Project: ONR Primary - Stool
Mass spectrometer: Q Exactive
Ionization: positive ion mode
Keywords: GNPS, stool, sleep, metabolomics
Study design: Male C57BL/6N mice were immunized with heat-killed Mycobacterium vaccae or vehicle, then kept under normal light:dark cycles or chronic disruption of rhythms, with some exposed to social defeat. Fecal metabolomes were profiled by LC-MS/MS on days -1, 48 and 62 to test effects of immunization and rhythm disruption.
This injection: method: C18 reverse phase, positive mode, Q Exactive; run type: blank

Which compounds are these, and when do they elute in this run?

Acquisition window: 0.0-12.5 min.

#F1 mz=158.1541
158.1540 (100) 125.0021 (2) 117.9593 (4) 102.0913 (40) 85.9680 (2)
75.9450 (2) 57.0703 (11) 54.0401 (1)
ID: Likely formula C9H19NO ([M+H]+, ion C9H20NO+). (p = 0.96). It comes off at 4.6 min.
Peaks: 57.0703 C4H9+; 102.0913 C5H12NO+; 158.1540 C9H20NO+ (precursor)

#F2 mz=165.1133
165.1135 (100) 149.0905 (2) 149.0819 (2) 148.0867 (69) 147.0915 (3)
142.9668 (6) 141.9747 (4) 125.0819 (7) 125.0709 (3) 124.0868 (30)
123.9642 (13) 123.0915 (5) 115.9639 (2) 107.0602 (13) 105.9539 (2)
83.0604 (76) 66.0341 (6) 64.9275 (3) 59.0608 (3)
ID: Composition C8H13N4+; not identified further. (p = 1.00). It comes off at 11.8 min.
Peaks: 66.0341 C4H4N+; 83.0604 C4H7N2+; 107.0602 C6H7N2+; 123.0915 C7H11N2+; 124.0868 C6H10N3+; 125.0819 C5H9N4+; 148.0867 C8H10N3+; 165.1135 C8H13N4+ (precursor)

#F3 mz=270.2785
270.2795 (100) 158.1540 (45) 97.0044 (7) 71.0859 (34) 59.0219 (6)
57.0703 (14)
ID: Likely formula C17H35NO ([M+H]+, ion C17H36NO+). (p = 0.97). It comes off at 7.9 min.
Candidates for C17H35NO [M+H]+, with the chance of each: N,N-bis(2-ethylhexyl)formamide, CCCCC(CC)CN(C=O)CC(CC)CCCC: 28%; N,N-dioctylformamide, CCCCCCCCN(C=O)CCCCCCCC: 6%; N-octylnonanamide, CCCCCCCCNC(=O)CCCCCCCC: 4%; something else: 62%
Peaks: 57.0703 C4H9+; 71.0859 C5H11+; 158.1540 C9H20NO+; 270.2795 C17H36NO+ (precursor)

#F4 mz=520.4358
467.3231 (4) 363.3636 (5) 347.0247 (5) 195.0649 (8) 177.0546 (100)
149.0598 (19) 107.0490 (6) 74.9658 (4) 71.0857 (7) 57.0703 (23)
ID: Likely formula C32H54O4 ([M+NH4]+, ion C32H58NO4+). (p = 0.97). It comes off at 10.1 min.
Peaks: 57.0703 C4H9+; 71.0857 C5H11+; 107.0490 C7H7O+; 149.0598 C9H9O2+; 177.0546 C10H9O3+; 195.0649 C10H11O4+; 363.3636 C25H47O+

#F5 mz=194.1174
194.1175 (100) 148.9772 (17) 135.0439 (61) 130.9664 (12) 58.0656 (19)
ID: Likely formula C11H15NO2 ([M+H]+, ion C11H16NO2+). (p = 0.90). It comes off at 9.1 min.
Candidates for C11H15NO2 [M+H]+, with the chance of each: 1,3-Benzodioxolylbutanamine, CCC(N)Cc1ccc2c(c1)OCO2: 11%; CNC(C)Cc1cccc(C(=O)O)c1 (in silico): 7%; something else: 82%
Peaks: 58.0656 C3H8N+; 135.0439 C8H7O2+; 194.1175 C11H16NO2+ (precursor)

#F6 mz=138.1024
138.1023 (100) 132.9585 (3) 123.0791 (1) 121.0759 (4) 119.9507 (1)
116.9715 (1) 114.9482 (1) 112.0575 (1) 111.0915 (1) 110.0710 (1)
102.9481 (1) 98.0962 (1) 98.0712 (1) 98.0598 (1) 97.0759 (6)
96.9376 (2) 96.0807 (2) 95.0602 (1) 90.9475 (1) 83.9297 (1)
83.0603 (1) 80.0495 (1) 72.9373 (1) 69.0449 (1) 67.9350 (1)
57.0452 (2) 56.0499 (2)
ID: Composition C7H12N3+; not identified further. (p = 1.00). It comes off at 11.8 min.
Peaks: 56.0499 C3H6N+; 57.0452 C2H5N2+; 69.0449 C3H5N2+; 80.0495 C5H6N+; 83.0603 C4H7N2+; 95.0602 C5H7N2+; 96.0807 C6H10N+; 97.0759 C5H9N2+; 98.0712 C4H8N3+; 98.0962 C6H12N+; 110.0710 C5H8N3+; 111.0915 C6H11N2+; 121.0759 C7H9N2+; 138.1023 C7H12N3+ (precursor)

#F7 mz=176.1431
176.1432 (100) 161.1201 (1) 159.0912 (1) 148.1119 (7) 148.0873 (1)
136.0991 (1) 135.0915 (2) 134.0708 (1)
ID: Composition C12H18N+; not identified further. (p = 0.94). It comes off at 11.8 min.
Peaks: 148.1119 C10H14N+; 176.1432 C12H18N+ (precursor)

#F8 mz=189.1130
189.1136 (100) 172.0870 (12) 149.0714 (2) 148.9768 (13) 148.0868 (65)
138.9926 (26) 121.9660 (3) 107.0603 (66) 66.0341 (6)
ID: Composition C10H13N4+; not identified further. (p = 0.99). It comes off at 11.8 min.
Peaks: 66.0341 C4H4N+; 107.0603 C6H7N2+; 148.0868 C8H10N3+; 172.0870 C10H10N3+; 189.1136 C10H13N4+ (precursor)

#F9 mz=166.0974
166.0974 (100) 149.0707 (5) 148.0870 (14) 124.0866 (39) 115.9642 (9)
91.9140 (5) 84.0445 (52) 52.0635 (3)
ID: Composition C8H12N3O+; not identified further. (p = 1.00). It comes off at 11.7 min.
Peaks: 84.0445 C4H6NO+; 124.0866 C6H10N3+; 148.0870 C8H10N3+; 149.0707 C8H9N2O+; 166.0974 C8H12N3O+ (precursor)

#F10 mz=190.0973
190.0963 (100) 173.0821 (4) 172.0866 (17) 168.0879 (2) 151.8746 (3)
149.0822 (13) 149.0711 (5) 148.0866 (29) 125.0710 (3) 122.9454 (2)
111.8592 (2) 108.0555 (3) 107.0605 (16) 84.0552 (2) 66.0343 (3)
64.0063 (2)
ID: Likely formula C10H11N3O ([M+H]+, ion C10H12N3O+). (p = 0.76). It comes off at 11.8 min.
Candidates for C10H11N3O [M+H]+, with the chance of each: Cc1cc(C)n2c(=O)cc(C)nc2n1 (in silico): 10%; something else: 90%
Peaks: 66.0343 C4H4N+; 84.0552 C3H6N3+; 107.0605 C6H7N2+; 108.0555 C5H6N3+; 125.0710 C6H9N2O+; 148.0866 C8H10N3+; 149.0711 C8H9N2O+; 172.0866 C10H10N3+; 190.0963 C10H12N3O+ (precursor)

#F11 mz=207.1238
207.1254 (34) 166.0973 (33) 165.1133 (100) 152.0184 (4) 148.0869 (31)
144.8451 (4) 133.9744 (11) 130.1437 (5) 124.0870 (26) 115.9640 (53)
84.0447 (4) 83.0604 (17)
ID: Composition C10H15N4O+; not identified further. (p = 0.95). It comes off at 11.7 min.
Peaks: 83.0604 C4H7N2+; 84.0447 C4H6NO+; 124.0870 C6H10N3+; 148.0869 C8H10N3+; 165.1133 C8H13N4+; 166.0973 C8H12N3O+; 207.1254 C10H15N4O+ (precursor)

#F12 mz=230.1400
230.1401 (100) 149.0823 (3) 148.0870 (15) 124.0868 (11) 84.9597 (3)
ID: Composition C12H16N5+; not identified further. (p = 0.96). It comes off at 7.3 min.
Peaks: 124.0868 C6H10N3+; 148.0870 C8H10N3+; 149.0823 C7H9N4+; 230.1401 C12H16N5+ (precursor)
